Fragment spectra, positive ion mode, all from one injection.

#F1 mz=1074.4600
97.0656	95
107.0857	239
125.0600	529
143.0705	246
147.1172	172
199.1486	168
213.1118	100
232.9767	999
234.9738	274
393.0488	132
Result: Formula C52H74Cl2O18, ion [M+NH4]+. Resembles Fidaxomicin (O(C1OC(C)(C)C(OC(=O)C(C)C)C(O)C1O)C1C(C)=CC(C)=CCC(C(C)O)OC(=O)C(COC2OC(C)C(OC(=O)c3c(O)c(Cl)c(O)c(Cl)c3CC)C(O)C2OC)=CC=CCC(O)C(C)=CC1CC) but not peak for peak; possibly an isomer. Belongs to Macrolides and analogues. Elutes at 9.7 min.
Fragment ions: 97.0656 C6H9O+; 107.0857 C8H11+; 125.0600 C7H9O2+; 143.0705 C7H11O3+; 147.1172 C11H15+; 199.1486 C15H19+; 232.9767 C9H7Cl2O3+; 393.0488 C20H11NO8+•

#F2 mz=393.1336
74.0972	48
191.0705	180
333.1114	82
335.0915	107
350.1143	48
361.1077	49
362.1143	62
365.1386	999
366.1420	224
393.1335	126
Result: Level 2: Tephrosin | C23H22O7 | [M+H-H2O]+ | COc1cc2c(cc1OC)C1(O)C(=O)c3ccc4c(c3OC1CO2)C=CC(C)(C)O4 The spectrum does not separate it from [IIN-based: Match] (C=C(C)C1Cc2c(ccc3c2OC2COc4cc(OC)c(OC)cc4C2(O)C3=O)O1). Compound class: Isoflavonoids. Elutes at 9.0 min.
Fragment ions: 191.0705 C11H11O3+; 335.0915 C20H15O5+ loss of C3H6O; 361.1077 C22H17O5+ loss of CH4O; 365.1386 C22H21O5+ loss of CO; 393.1335 precursor

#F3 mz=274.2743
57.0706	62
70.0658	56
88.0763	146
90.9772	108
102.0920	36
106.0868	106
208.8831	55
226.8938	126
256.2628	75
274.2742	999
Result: C16H36NO2+; most likely C16H35NO2 as [M+H]+. No structure assigned. Confidence 0.91. Elutes at 7.6 min.
Fragment ions: 57.0706 C4H9+; 70.0658 C4H8N+; 88.0763 C4H10NO+; 102.0920 C5H12NO+; 106.0868 C4H12NO2+; 274.2742 precursor
Possible structures (probability): Lauryldiethanolamine, CCCCCCCCCCCCN(CCO)CCO as [M+H]+ 0.39; Palmitic acid, CCCCCCCCCCCCCCCC(=O)O as [M+NH4]+ 0.21; Methyl pentadecanoate, CCCCCCCCCCCCCCC(=O)OC as [M+NH4]+ 0.03; none of these 0.37

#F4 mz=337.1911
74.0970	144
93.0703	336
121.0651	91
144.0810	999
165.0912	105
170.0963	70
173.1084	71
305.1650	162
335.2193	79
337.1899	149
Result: [M+H]+ of C21H24N2O2. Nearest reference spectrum Catharanthine, CCC1=CC2CN3CCc4c([nH]c5ccccc45)C(C(=O)OC)(C2)C13; the fit is partial, so an isomer is as likely. Compound class: Alkaloids and derivatives / Ibogan-type alkaloids. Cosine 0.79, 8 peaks. Elutes at 9.5 min.
Fragment ions: 93.0703 C7H9+; 144.0810 C10H10N+; 165.0912 C10H13O2+; 173.1084 C11H13N2+; 337.1899 precursor

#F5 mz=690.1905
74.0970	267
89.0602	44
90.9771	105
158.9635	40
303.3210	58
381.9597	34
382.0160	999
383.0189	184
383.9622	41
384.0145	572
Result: No confident match or formula. Elutes at 9.7 min.

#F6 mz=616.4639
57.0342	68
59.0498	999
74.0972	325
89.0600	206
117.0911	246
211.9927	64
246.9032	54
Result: Composition C30H66NO11+; not identified further. Class: Organooxygen compounds. Confidence 0.97. Elutes at 8.4 min.
Fragment ions: 57.0342 C3H5O+; 59.0498 C3H7O+; 89.0600 C4H9O2+; 117.0911 C6H13O2+

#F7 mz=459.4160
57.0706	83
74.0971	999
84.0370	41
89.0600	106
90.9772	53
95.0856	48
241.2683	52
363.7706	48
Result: No annotation. Elutes at 9.1 min.

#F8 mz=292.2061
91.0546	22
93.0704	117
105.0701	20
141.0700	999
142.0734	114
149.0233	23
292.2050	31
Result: Composition C21H26N+; not identified further. Class: Naphthalenes. Confidence 0.99. Elutes at 8.3 min.
Fragment ions: 93.0704 C7H9+; 141.0700 C11H9+; 292.2050 precursor

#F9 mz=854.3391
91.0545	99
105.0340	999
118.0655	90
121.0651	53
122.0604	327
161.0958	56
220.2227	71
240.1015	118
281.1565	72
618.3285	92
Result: [M+H]+ of C47H51NO14: Paclitaxel, CC(=O)OC1C(=O)C2(C)C(O)CC3OCC3(OC(C)=O)C2C(OC(=O)c2ccccc2)C2(O)CC(OC(=O)C(O)C(NC(=O)c3ccccc3)c3ccccc3)C(C)=C1C2(C)C, or an isomer much like it. Class: Prenol lipids. Confidence 0.98. Elutes at 9.5 min.
Fragment ions: 91.0545 C7H7+; 105.0340 C7H5O+; 118.0655 C8H8N+; 121.0651 C8H9O+; 122.0604 C7H8NO+; 161.0958 C11H13O+; 240.1015 C15H14NO2+
Possible structures for C47H51NO14 [M+H]+ (probability): Paclitaxel, CC(=O)OC1C(=O)C2(C)C(O)CC3OCC3(OC(C)=O)C2C(OC(=O)c2ccccc2)C2(O)CC(OC(=O)C(O)C(NC(=O)c3ccccc3)c3ccccc3)C(C)=C1C2(C)C 0.17; CC(=O)OC1C(=O)C2(C)C(O)CC3OCC3(OC(=O)c3ccccc3)C2C(OC(C)=O)C2(O)CC(OC(=O)C(O)C(NC(=O)c3ccccc3)c3ccccc3)C(C)=C1C2(C)C 0.05; CC(=O)OC1C(=O)C2(C)C(O)CC(OC(C)=O)C3(CO3)C2C(OC(=O)c2ccccc2)C2(O)CC(OC(=O)C(O)C(NC(=O)c3ccccc3)c3ccccc3)C(C)=C1C2(C)C 0.05; COC(=O)C12COC1CC(O)C1(C)C(=O)C(OC(C)=O)C3=C(C)C(OC(=O)C(O)C(NC(=O)c4ccccc4)c4ccccc4)CC(O)(C(OC(=O)c4ccccc4)C12)C3(C)C 0.04; C=C(C)C12CC(OC(=O)C(O)C(NC(=O)c3ccccc3)c3ccccc3)C(C)=C1C(OC(C)=O)C(=O)C1(C)C(O)CC(O)C(O)(COC(C)=O)C1C2OC(=O)c1ccccc1 0.04; none of these 0.65

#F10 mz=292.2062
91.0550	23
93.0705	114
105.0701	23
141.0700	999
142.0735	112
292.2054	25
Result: Composition C21H26N+; not identified further. Class: Naphthalenes. Confidence 1.00. Elutes at 7.6 min.
Fragment ions: 93.0705 C7H9+; 141.0700 C11H9+; 292.2054 precursor

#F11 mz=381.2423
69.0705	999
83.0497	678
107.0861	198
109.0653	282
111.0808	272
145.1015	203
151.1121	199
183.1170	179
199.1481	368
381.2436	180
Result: Composition C25H33O3+; not identified further. Confidence 1.00. Elutes at 9.8 min.
Fragment ions: 69.0705 C5H9+; 83.0497 C5H7O+; 107.0861 C8H11+; 109.0653 C7H9O+; 111.0808 C7H11O+; 145.1015 C11H13+; 151.1121 C10H15O+; 183.1170 C14H15+; 199.1481 C15H19+; 381.2436 precursor

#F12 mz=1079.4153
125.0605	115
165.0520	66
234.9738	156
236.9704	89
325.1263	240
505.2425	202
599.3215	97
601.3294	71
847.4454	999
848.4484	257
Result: Tentative: Fidaxomicin (C52H74Cl2O18, [M+Na]+), c1(Cl)c(O)c(Cl)c(CC)c(C(=O)OC2C(C)OC(OCC3=CC=CCC(O)C(C)=CC(CC)C(OC4OC(C)(C)C(OC(=O)C(C)C)C(O)C4O)C(C)=CC(C)=CCC(C(C)O)OC3=O)C(OC)C2O)c1O, or a close isomer. Compound class: Phenylpropanoids and polyketides > Macrolides and analogues. Elutes at 9.7 min.
Fragment ions: 125.0605 C7H9O2+; 165.0520 C7H10NaO3+; 236.9704 C6H8Cl2NaO4+; 325.1263 C14H22NaO7+

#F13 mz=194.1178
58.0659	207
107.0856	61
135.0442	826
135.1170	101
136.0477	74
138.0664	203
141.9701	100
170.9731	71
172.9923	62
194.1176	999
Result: Composition C11H16NO2+; not identified further. Confidence 1.00. Elutes at 9.1 min.
Fragment ions: 58.0659 C3H8N+; 107.0856 C8H11+ loss of C3H5NO2; 135.0442 C8H7O2+ loss of C3H9N; 135.1170 C10H15+ loss of CHNO2; 194.1176 precursor
Possible structures for C11H16NO2 [M]+ (probability): (4-carboxyphenyl)methyl-trimethylazanium, C[N+](C)(C)Cc1ccc(C(=O)O)cc1 0.30; none of these 0.70

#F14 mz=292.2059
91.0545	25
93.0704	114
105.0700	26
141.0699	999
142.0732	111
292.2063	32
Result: Composition C21H26N+; not identified further. Class: Naphthalenes. Confidence 1.00. Elutes at 7.7 min.
Fragment ions: 93.0704 C7H9+; 141.0699 C11H9+; 292.2063 precursor

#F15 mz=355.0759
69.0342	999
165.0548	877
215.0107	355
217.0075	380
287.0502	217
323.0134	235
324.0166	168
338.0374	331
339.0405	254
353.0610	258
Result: Unassigned. Elutes at 7.8 min.

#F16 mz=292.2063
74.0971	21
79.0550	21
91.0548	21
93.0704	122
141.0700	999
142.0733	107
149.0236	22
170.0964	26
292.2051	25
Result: Composition C21H26N+; not identified further. Class: Naphthalenes. Confidence 1.00. Elutes at 8.1 min.
Fragment ions: 93.0704 C7H9+; 141.0700 C11H9+; 292.2051 precursor

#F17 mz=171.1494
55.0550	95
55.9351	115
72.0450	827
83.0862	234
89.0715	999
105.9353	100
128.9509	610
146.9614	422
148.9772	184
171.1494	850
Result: C9H19N2O+; most likely C9H18N2O as [M+H]+. No structure assigned. Confidence 0.94. Elutes at 9.9 min.
Fragment ions: 55.0550 C4H7+; 72.0450 C3H6NO+ loss of C6H13N; 83.0862 C6H11+ loss of C3H8N2O; 89.0715 C3H9N2O+ loss of C6H10; 171.1494 precursor

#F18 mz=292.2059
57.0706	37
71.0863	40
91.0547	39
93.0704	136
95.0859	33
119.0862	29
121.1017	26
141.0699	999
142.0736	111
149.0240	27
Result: Composition C21H26N+; not identified further. Class: Naphthalenes. Confidence 1.00. Elutes at 9.6 min.
Fragment ions: 93.0704 C7H9+; 141.0699 C11H9+

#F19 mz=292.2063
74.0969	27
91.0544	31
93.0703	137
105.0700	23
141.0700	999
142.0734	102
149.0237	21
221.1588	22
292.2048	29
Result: Composition C21H26N+; not identified further. Class: Naphthalenes. Confidence 0.99. Elutes at 8.5 min.
Fragment ions: 93.0703 C7H9+; 141.0700 C11H9+; 292.2048 precursor

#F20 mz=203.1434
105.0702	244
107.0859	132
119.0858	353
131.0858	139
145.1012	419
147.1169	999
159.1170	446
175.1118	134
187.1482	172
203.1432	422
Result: Composition C14H19O+; not identified further. Confidence 1.00. Elutes at 9.8 min.
Fragment ions: 105.0702 C8H9+ loss of C6H10O; 107.0859 C8H11+ loss of C6H8O; 119.0858 C9H11+ loss of C5H8O; 131.0858 C10H11+ loss of C4H8O; 145.1012 C11H13+ loss of C3H6O; 147.1169 C11H15+ loss of C3H4O; 159.1170 C12H15+ loss of C2H4O; 175.1118 C12H15O+ loss of C2H4; 203.1432 precursor

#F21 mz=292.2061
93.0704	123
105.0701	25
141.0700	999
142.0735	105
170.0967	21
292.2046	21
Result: Composition C21H26N+; not identified further. Class: Naphthalenes. Confidence 0.99. Elutes at 8.0 min.
Fragment ions: 93.0704 C7H9+; 141.0700 C11H9+; 292.2046 precursor

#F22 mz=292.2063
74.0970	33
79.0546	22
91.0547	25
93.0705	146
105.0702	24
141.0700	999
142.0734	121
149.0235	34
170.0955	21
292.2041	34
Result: Composition C21H26N+; not identified further. Class: Naphthalenes. Confidence 1.00. Elutes at 9.0 min.
Fragment ions: 93.0705 C7H9+; 141.0700 C11H9+; 292.2041 precursor

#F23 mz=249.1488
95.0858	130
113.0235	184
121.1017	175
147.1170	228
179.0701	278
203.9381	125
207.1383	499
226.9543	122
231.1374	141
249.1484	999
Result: Composition C15H21O3+; not identified further. Confidence 1.00. Elutes at 8.2 min.
Fragment ions: 95.0858 C7H11+; 113.0235 C5H5O3+; 121.1017 C9H13+; 147.1170 C11H15+; 179.0701 C10H11O3+ loss of C5H10; 207.1383 C13H19O2+ loss of C2H2O; 231.1374 C15H19O2+ loss of H2O; 249.1484 precursor

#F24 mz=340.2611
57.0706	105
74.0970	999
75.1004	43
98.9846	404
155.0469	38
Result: No annotation. Elutes at 9.8 min.

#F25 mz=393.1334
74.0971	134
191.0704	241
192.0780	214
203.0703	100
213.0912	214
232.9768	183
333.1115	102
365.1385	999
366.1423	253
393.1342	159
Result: Composition C23H21O6+; not identified further. Class: Isoflavonoids. Confidence 1.00. Elutes at 9.8 min.
Fragment ions: 191.0704 C11H11O3+; 192.0780 C11H12O3+•; 203.0703 C12H11O3+; 213.0912 C14H13O2+; 365.1385 C22H21O5+ loss of CO; 393.1342 precursor

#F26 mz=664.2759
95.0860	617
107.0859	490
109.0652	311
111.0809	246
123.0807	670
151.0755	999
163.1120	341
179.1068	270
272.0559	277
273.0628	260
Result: Composition C36H42NO11+; not identified further. Confidence 0.93. Elutes at 9.8 min.
Fragment ions: 95.0860 C7H11+; 107.0859 C8H11+; 109.0652 C7H9O+; 111.0809 C7H11O+; 123.0807 C8H11O+; 151.0755 C9H11O2+; 163.1120 C11H15O+; 179.1068 C11H15O2+; 272.0559 C14H10NO5+; 273.0628 C14H11NO5+•

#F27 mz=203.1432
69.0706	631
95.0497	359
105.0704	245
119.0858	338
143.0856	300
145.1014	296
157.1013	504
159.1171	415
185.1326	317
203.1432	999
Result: Composition C14H19O+; not identified further. Confidence 1.00. Elutes at 9.6 min.
Fragment ions: 69.0706 C5H9+; 95.0497 C6H7O+; 105.0704 C8H9+ loss of C6H10O; 119.0858 C9H11+ loss of C5H8O; 143.0856 C11H11+ loss of C3H8O; 145.1014 C11H13+ loss of C3H6O; 157.1013 C12H13+ loss of C2H6O; 159.1171 C12H15+ loss of C2H4O; 185.1326 C14H17+ loss of H2O; 203.1432 precursor

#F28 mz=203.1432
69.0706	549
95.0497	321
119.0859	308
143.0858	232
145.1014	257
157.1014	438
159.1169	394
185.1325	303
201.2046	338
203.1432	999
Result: Composition C14H19O+; not identified further. Confidence 1.00. Elutes at 9.7 min.
Fragment ions: 69.0706 C5H9+; 95.0497 C6H7O+; 119.0859 C9H11+ loss of C5H8O; 143.0858 C11H11+ loss of C3H8O; 145.1014 C11H13+ loss of C3H6O; 157.1014 C12H13+ loss of C2H6O; 159.1169 C12H15+ loss of C2H4O; 185.1325 C14H17+ loss of H2O; 203.1432 precursor

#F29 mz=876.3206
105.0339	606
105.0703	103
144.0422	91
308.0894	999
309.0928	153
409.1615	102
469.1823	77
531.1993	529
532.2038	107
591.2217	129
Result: C47H51NO14, [M+Na]+: Paclitaxel or an isomer (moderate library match). C1(C)=C2C(OC(C)=O)C(=O)C3(C)C(O)CC4OCC4(OC(C)=O)C3C(OC(=O)c3ccccc3)C(O)(CC1OC(=O)C(O)C(N=C(O)c1ccccc1)c1ccccc1)C2(C)C Ambiguous: Taxol (CC(=O)OC1=C2C(C)C(OC(=O)C(O)C(NC(=O)c3ccccc3)c3ccccc3)CC(O)(C(OC(=O)c3ccccc3)C3C4(OC(C)=O)COC4CC(O)C3(C)C1=O)C2(C)C) fits too. (Prenol lipids). Elutes at 9.7 min.
Fragment ions: 105.0339 C7H5O+; 105.0703 C8H9+; 308.0894 C16H15NNaO4+; 531.1993 C29H32NaO8+

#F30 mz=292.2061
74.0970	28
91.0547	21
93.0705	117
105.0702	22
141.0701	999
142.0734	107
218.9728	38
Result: Composition C21H26N+; not identified further. Class: Naphthalenes. Confidence 1.00. Elutes at 8.4 min.
Fragment ions: 93.0705 C7H9+; 141.0701 C11H9+

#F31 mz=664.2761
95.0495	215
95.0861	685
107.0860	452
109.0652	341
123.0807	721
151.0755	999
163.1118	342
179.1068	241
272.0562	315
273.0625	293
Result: Composition C36H42NO11+; not identified further. Confidence 0.93. Elutes at 9.9 min.
Fragment ions: 95.0495 C6H7O+; 95.0861 C7H11+; 107.0860 C8H11+; 109.0652 C7H9O+; 123.0807 C8H11O+; 151.0755 C9H11O2+; 163.1118 C11H15O+; 179.1068 C11H15O2+; 272.0562 C14H10NO5+

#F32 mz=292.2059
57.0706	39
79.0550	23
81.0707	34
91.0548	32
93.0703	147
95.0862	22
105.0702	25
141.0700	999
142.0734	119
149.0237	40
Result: Composition C21H26N+; not identified further. Class: Naphthalenes. Confidence 0.99. Elutes at 9.7 min.
Fragment ions: 93.0703 C7H9+; 141.0700 C11H9+

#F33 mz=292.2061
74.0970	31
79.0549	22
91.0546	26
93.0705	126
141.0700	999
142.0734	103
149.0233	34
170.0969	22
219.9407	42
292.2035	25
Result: Composition C21H26N+; not identified further. Class: Naphthalenes. Confidence 0.99. Elutes at 9.1 min.
Fragment ions: 93.0705 C7H9+; 141.0700 C11H9+; 292.2035 precursor

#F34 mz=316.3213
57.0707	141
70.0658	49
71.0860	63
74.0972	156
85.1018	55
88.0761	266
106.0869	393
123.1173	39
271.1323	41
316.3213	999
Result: Composition C19H42NO2+; not identified further. Confidence 1.00. Elutes at 8.5 min.
Fragment ions: 57.0707 C4H9+; 71.0860 C5H11+; 85.1018 C6H13+; 123.1173 C9H15+; 316.3213 precursor

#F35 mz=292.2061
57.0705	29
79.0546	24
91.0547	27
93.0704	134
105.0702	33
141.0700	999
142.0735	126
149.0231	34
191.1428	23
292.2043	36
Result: Composition C21H26N+; not identified further. Class: Naphthalenes. Confidence 0.99. Elutes at 9.5 min.
Fragment ions: 93.0704 C7H9+; 141.0700 C11H9+; 292.2043 precursor

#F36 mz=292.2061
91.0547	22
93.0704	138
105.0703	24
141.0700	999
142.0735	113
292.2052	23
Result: Composition C21H26N+; not identified further. Class: Naphthalenes. Confidence 1.00. Elutes at 7.8 min.
Fragment ions: 93.0704 C7H9+; 141.0700 C11H9+; 292.2052 precursor

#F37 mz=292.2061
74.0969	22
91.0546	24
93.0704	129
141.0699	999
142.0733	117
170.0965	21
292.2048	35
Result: Composition C21H26N+; not identified further. Class: Naphthalenes. Confidence 1.00. Elutes at 8.2 min.
Fragment ions: 93.0704 C7H9+; 141.0699 C11H9+; 292.2048 precursor

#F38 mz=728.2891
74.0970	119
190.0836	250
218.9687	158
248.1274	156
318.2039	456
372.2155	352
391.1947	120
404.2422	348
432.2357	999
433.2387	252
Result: Not annotated. Elutes at 9.6 min.

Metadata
Instrument: Q Exactive HF
Preparation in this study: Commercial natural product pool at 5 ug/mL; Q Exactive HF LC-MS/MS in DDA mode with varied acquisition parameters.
Sample: method: DDA, isolation window setting 4; material: commercial natural products pool; dose: 5 ug/mL
Project: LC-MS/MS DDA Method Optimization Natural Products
